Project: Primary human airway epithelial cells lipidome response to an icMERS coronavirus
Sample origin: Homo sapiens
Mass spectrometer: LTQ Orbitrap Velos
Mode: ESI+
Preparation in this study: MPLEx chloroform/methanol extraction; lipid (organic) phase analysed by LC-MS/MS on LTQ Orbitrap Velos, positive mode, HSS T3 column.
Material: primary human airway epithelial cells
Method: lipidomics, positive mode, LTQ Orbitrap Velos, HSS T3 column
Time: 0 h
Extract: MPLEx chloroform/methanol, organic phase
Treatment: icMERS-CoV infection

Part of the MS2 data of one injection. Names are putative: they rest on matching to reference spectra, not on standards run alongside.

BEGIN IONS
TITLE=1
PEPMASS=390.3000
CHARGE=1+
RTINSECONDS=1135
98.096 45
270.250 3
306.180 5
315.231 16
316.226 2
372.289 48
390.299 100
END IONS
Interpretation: C24H40NO3+; most likely C24H39NO3 as [M+H]+. No structure assigned. Estimated probability 0.93.
Peaks:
- 98.096: C6H12N+
- 315.231: C21H31O2+
- 316.226: C20H30NO2+
- 372.289: C24H38NO2+
- 390.299: C24H40NO3+ precursor

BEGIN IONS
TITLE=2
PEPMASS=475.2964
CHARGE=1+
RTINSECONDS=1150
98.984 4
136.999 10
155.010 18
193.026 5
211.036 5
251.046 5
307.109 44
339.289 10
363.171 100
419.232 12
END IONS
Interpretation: C28H44O4P+; most likely C28H43O4P as [M+H]+. No structure assigned. Estimated probability 0.94.
Possible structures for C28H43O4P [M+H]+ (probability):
- bis(2,4-ditert-butylphenyl) hydrogen phosphate, CC(C)(C)c1ccc(OP(=O)(O)Oc2ccc(C(C)(C)C)cc2C(C)(C)C)c(C(C)(C)C)c1 0.45
- none of these 0.55
Peaks:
- 136.999: C3H6O4P+
- 251.046: C12H12O4P+
- 307.109: C16H20O4P+
- 363.171: C20H28O4P+
- 419.232: C24H36O4P+

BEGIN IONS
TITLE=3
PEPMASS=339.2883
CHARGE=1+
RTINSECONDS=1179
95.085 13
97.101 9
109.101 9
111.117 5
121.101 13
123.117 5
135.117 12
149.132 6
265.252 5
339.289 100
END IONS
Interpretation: Composition C21H39O3+; not identified further. Estimated probability 1.00.
Peaks:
- 95.085: C7H11+
- 97.101: C7H13+
- 109.101: C8H13+
- 111.117: C8H15+
- 121.101: C9H13+
- 123.117: C9H15+
- 135.117: C10H15+
- 149.132: C11H17+
- 265.252: C18H33O+
- 339.289: C21H39O3+ precursor

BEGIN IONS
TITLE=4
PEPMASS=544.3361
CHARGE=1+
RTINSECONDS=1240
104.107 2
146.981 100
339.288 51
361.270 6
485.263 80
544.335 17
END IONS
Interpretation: C26H52NNaO7P+; most likely C26H52NO7P as [M+Na]+. No structure assigned. Likely class: Glycerophospholipids. Estimated probability 0.99.
Peaks:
- 146.981: C2H5NaO4P+
- 339.288: C21H39O3+
- 361.270: C21H38NaO3+
- 485.263: C23H43NaO7P+
- 544.335: C26H52NNaO7P+ precursor

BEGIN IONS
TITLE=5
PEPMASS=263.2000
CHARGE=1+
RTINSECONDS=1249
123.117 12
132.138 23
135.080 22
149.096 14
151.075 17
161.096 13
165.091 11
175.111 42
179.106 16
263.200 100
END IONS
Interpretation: Composition C17H27O2+; not identified further. Estimated probability 0.99.
Peaks:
- 123.117: C9H15+
- 135.080: C9H11O+
- 149.096: C10H13O+
- 151.075: C9H11O2+
- 161.096: C11H13O+
- 165.091: C10H13O2+
- 175.111: C12H15O+
- 179.106: C11H15O2+
- 263.200: C17H27O2+ precursor

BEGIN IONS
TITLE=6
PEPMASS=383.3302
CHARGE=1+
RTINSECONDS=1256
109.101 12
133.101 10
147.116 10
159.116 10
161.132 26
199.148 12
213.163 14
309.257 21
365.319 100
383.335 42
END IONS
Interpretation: Composition C27H43O+; not identified further. Likely class: Steroids and steroid derivatives. Estimated probability 1.00.
Possible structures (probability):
- 7-dehydrodesmosterol, CC(C)=CCCC(C)C1CCC2C3=CC=C4CC(O)CCC4(C)C3CCC21C as [M+H]+ 0.30
- 25-Hydroxytachysterol 3, CC1=C(C=CC2=CCCC3(C)C2CCC3C(C)CCCC(C)(C)O)CC(O)CC1 as [M+H-H2O]+ 0.03
- none of these 0.67
Peaks:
- 109.101: C8H13+
- 133.101: C10H13+
- 147.116: C11H15+
- 159.116: C12H15+
- 161.132: C12H17+
- 199.148: C15H19+
- 213.163: C16H21+
- 309.257: C23H33+
- 365.319: C27H41+
- 383.335: C27H43O+ precursor

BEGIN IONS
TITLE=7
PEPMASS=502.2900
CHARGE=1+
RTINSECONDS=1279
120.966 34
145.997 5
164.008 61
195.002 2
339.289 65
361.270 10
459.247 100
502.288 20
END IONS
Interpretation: C23H46NO7P, [M+Na]+: LPE 18:1 or an isomer (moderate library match).
Peaks:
- 145.997: C2H6NNaO3P+
- 164.008: C2H8NNaO4P+
- 195.002: C3H9NaO6P+
- 339.289: C21H39O3+
- 361.270: C21H38NaO3+
- 459.247: C21H41NaO7P+
- 502.288: C23H46NNaO7P+ precursor

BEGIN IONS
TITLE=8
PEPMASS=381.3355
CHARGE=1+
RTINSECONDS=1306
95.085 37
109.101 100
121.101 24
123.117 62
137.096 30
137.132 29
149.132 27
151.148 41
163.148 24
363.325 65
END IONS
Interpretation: C24H45O3+; most likely C24H44O3 as [M+H]+. No structure assigned. Estimated probability 0.81.
Peaks:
- 95.085: C7H11+
- 109.101: C8H13+
- 121.101: C9H13+
- 123.117: C9H15+
- 137.096: C9H13O+
- 137.132: C10H17+
- 149.132: C11H17+
- 151.148: C11H19+
- 163.148: C12H19+
- 363.325: C24H43O2+

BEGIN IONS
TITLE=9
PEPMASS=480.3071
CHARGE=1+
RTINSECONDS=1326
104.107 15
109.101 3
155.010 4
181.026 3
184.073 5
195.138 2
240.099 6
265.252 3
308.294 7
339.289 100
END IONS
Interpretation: Composition C23H47NO7P+; not identified further. Estimated probability 1.00.
Peaks:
- 104.107: C5H14NO+
- 155.010: C3H8O5P+
- 184.073: C5H15NO4P+
- 240.099: C8H19NO5P+
- 308.294: C20H38NO+
- 339.289: C21H39O3+

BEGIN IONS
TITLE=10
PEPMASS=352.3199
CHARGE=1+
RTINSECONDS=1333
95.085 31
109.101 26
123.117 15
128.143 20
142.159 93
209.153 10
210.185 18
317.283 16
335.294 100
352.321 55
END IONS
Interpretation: Composition C22H42NO2+; not identified further. Estimated probability 0.99.
Peaks:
- 95.085: C7H11+
- 109.101: C8H13+
- 123.117: C9H15+
- 128.143: C8H18N+
- 142.159: C9H20N+
- 209.153: C13H21O2+
- 210.185: C13H24NO+
- 317.283: C22H37O+
- 335.294: C22H39O2+
- 352.321: C22H42NO2+ precursor

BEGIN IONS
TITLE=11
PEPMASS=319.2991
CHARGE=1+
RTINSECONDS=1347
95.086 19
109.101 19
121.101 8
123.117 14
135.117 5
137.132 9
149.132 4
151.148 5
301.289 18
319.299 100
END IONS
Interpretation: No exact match. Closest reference: FA 18:2 ([M+H-H2O]+ 263.2369), shifted by +56.0626 (+C4H8). (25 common, 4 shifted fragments) Ion formula C22H39O+. Likely change: C4H8 more (longer chain). Treat the relationship as a lead only.
Peaks:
- 95.086: C7H11+
- 109.101: C8H13+
- 121.101: C9H13+
- 123.117: C9H15+
- 135.117: C10H15+
- 137.132: C10H17+
- 149.132: C11H17+
- 151.148: C11H19+
- 301.289: C22H37+
- 319.299: C22H39O+ precursor

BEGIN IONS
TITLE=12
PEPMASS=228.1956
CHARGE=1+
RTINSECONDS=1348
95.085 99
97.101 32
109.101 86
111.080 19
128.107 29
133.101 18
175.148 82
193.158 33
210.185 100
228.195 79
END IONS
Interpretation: Composition C13H26NO2+; not identified further. Likely class: Fatty Acyls. Estimated probability 1.00.
Peaks:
- 95.085: C7H11+
- 97.101: C7H13+
- 109.101: C8H13+
- 111.080: C7H11O+
- 128.107: C7H14NO+
- 133.101: C10H13+
- 175.148: C13H19+
- 193.158: C13H21O+
- 210.185: C13H24NO+
- 228.195: C13H26NO2+ precursor

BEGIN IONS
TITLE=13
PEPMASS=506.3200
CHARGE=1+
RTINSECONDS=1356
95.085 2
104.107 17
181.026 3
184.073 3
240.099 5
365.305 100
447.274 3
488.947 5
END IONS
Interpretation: Lipid: LPE 20:2 (C25H48NO7P, [M+H]+).
Peaks:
- 240.099: C8H19NO5P+
- 365.305: C23H41O3+

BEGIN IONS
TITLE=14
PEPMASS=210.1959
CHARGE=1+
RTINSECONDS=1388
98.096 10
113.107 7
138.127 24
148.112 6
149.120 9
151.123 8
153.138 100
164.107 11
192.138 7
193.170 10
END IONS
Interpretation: C12H24N3+; most likely C12H23N3 as [M+H]+. No structure assigned. Estimated probability 0.85.
Peaks:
- 98.096: C6H12N+
- 113.107: C6H13N2+
- 138.127: C9H16N+
- 151.123: C9H15N2+
- 153.138: C9H17N2+
- 193.170: C12H21N2+

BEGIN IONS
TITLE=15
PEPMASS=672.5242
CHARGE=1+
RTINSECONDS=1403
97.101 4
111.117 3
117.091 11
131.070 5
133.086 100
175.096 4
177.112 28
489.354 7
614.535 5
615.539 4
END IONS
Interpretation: C34H74NO11+; most likely C34H70O11 as [M+NH4]+. No structure assigned. Likely class: Organooxygen compounds. Estimated probability 0.93.
Possible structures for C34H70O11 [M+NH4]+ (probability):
- CCCCCCCCCCCCCCOCCOCCOCCOCCOCCOCCOCCOCCOCCOCCO 0.49
- none of these 0.51
Peaks:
- 97.101: C7H13+
- 117.091: C6H13O2+
- 131.070: C6H11O3+
- 133.086: C6H13O3+
- 177.112: C8H17O4+

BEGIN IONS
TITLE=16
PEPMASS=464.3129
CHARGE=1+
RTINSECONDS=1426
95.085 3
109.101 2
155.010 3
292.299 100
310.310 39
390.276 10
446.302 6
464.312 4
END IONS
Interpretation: Lipid LPE O-18:2 (C23H46NO6P, [M+H]+); chains and positions are not fixed. Estimated probability 0.95.
Peaks:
- 292.299: C20H38N+
- 310.310: C20H40NO+
- 390.276: C20H41NO4P+
- 446.302: C23H45NO5P+
- 464.312: C23H47NO6P+ precursor

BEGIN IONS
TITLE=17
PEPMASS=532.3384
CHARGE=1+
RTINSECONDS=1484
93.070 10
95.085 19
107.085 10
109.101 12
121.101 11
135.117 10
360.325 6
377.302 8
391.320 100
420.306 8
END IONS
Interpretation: Lipid: LPE 22:3 (C27H50NO7P, [M+H]+).
Peaks:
- 93.070: C7H9+
- 95.085: C7H11+
- 107.085: C8H11+
- 109.101: C8H13+
- 121.101: C9H13+
- 135.117: C10H15+
- 360.325: C24H42NO+
- 391.320: C25H43O3+

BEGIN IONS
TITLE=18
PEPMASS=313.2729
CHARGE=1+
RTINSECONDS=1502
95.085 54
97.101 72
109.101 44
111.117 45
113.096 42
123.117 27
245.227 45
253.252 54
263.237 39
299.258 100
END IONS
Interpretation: Composition C19H37O3+; not identified further. Likely class: Fatty Acyls. Estimated probability 0.94.
Peaks:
- 95.085: C7H11+
- 97.101: C7H13+
- 109.101: C8H13+
- 111.117: C8H15+
- 113.096: C7H13O+
- 123.117: C9H15+
- 245.227: C18H29+
- 253.252: C17H33O+
- 263.237: C18H31O+
- 299.258: C18H35O3+

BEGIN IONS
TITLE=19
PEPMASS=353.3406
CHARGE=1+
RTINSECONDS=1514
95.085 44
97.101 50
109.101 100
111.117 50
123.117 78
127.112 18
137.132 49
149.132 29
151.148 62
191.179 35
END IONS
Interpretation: C23H45O2+; most likely C23H44O2 as [M+H]+. No structure assigned. Estimated probability 0.93.
Peaks:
- 95.085: C7H11+
- 97.101: C7H13+
- 109.101: C8H13+
- 111.117: C8H15+
- 123.117: C9H15+
- 127.112: C8H15O+
- 137.132: C10H17+
- 149.132: C11H17+
- 151.148: C11H19+
- 191.179: C14H23+

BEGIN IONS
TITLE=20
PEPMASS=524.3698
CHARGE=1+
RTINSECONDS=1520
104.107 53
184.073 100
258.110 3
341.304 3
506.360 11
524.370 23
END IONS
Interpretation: Fragments are those of a lysophosphatidylcholine. Mass fits LPC 18:0, C26H54NO7P, as [M+H]+. The spectrum gives chain length, not branching or attachment site.
Peaks:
- 104.107: C5H14NO+
- 184.073: C5H15NO4P+
- 506.360: C26H53NO6P+
- 524.370: C26H55NO7P+ precursor

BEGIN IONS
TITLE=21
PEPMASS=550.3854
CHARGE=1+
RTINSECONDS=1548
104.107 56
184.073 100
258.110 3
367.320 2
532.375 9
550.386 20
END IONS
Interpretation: Level 3: LPC 20:1 | C28H56NO7P | [M+H]+.
Peaks:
- 104.107: C5H14NO+
- 184.073: C5H15NO4P+
- 532.375: C28H55NO6P+
- 550.386: C28H57NO7P+ precursor

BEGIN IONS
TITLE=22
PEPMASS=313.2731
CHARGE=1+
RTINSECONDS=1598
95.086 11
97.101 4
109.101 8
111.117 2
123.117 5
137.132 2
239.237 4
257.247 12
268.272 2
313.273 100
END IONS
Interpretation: Composition C19H37O3+; not identified further. Likely class: Glycerolipids. Estimated probability 1.00.
Peaks:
- 95.086: C7H11+
- 97.101: C7H13+
- 109.101: C8H13+
- 111.117: C8H15+
- 123.117: C9H15+
- 137.132: C10H17+
- 239.237: C16H31O+
- 257.247: C16H33O2+
- 313.273: C19H37O3+ precursor

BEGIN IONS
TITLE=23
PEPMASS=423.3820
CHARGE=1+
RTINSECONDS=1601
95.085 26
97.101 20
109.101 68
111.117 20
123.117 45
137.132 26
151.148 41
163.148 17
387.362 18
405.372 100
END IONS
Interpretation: Composition C27H51O3+; not identified further. Estimated probability 0.93.
Peaks:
- 95.085: C7H11+
- 97.101: C7H13+
- 109.101: C8H13+
- 111.117: C8H15+
- 123.117: C9H15+
- 137.132: C10H17+
- 151.148: C11H19+
- 163.148: C12H19+
- 387.362: C27H47O+
- 405.372: C27H49O2+

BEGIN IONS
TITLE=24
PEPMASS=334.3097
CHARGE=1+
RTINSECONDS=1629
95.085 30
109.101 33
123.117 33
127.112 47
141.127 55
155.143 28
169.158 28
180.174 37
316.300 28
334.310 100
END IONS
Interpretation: Composition C22H40NO+; not identified further. Estimated probability 0.96.
Peaks:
- 95.085: C7H11+
- 109.101: C8H13+
- 123.117: C9H15+
- 127.112: C8H15O+
- 141.127: C9H17O+
- 155.143: C10H19O+
- 169.158: C11H21O+
- 180.174: C12H22N+
- 316.300: C22H38N+
- 334.310: C22H40NO+ precursor

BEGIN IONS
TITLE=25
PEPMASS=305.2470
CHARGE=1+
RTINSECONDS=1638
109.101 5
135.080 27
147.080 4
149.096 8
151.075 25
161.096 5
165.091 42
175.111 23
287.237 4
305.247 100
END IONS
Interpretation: Composition C20H33O2+; not identified further. Estimated probability 1.00.
Peaks:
- 109.101: C8H13+
- 135.080: C9H11O+
- 147.080: C10H11O+
- 149.096: C10H13O+
- 151.075: C9H11O2+
- 161.096: C11H13O+
- 165.091: C10H13O2+
- 175.111: C12H15O+
- 287.237: C20H31O+
- 305.247: C20H33O2+ precursor

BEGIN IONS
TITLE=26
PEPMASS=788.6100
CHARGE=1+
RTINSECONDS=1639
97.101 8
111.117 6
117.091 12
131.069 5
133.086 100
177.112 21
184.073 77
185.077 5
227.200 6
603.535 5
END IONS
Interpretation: Lipid: PC 36:1 (C44H86NO8P, [M+H]+).
Peaks:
- 97.101: C7H13+
- 111.117: C8H15+
- 117.091: C6H13O2+
- 131.069: C6H11O3+
- 184.073: C5H15NO4P+
- 227.200: C14H27O2+
- 603.535: C39H71O4+

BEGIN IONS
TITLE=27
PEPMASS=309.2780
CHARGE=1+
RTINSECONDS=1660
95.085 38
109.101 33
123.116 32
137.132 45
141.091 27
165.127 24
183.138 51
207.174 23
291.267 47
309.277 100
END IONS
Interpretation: Composition C20H37O2+; not identified further. Estimated probability 1.00.
Peaks:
- 95.085: C7H11+
- 109.101: C8H13+
- 123.116: C9H15+
- 137.132: C10H17+
- 141.091: C8H13O2+
- 165.127: C11H17O+
- 183.138: C11H19O2+
- 207.174: C14H23O+
- 291.267: C20H35O+
- 309.277: C20H37O2+ precursor

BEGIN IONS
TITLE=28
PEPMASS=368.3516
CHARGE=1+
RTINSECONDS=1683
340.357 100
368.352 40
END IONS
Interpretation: Tentative composition C23H46NO2+. Estimated probability 0.81.
Peaks:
- 340.357: C22H46NO+
- 368.352: C23H46NO2+ precursor

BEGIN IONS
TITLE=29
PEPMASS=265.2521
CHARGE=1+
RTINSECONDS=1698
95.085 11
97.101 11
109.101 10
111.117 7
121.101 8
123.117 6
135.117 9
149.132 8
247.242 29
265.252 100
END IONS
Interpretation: Composition C18H33O+; not identified further. Likely class: Fatty Acyls. Estimated probability 1.00.
Peaks:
- 95.085: C7H11+
- 97.101: C7H13+
- 109.101: C8H13+
- 111.117: C8H15+
- 121.101: C9H13+
- 123.117: C9H15+
- 135.117: C10H15+
- 149.132: C11H17+
- 247.242: C18H31+
- 265.252: C18H33O+ precursor

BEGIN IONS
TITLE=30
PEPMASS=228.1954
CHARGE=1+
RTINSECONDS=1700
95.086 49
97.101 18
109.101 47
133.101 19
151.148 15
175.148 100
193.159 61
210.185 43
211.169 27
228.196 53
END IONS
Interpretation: Composition C13H26NO2+; not identified further. Estimated probability 1.00.
Peaks:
- 95.086: C7H11+
- 97.101: C7H13+
- 109.101: C8H13+
- 133.101: C10H13+
- 151.148: C11H19+
- 175.148: C13H19+
- 193.159: C13H21O+
- 210.185: C13H24NO+
- 211.169: C13H23O2+
- 228.196: C13H26NO2+ precursor
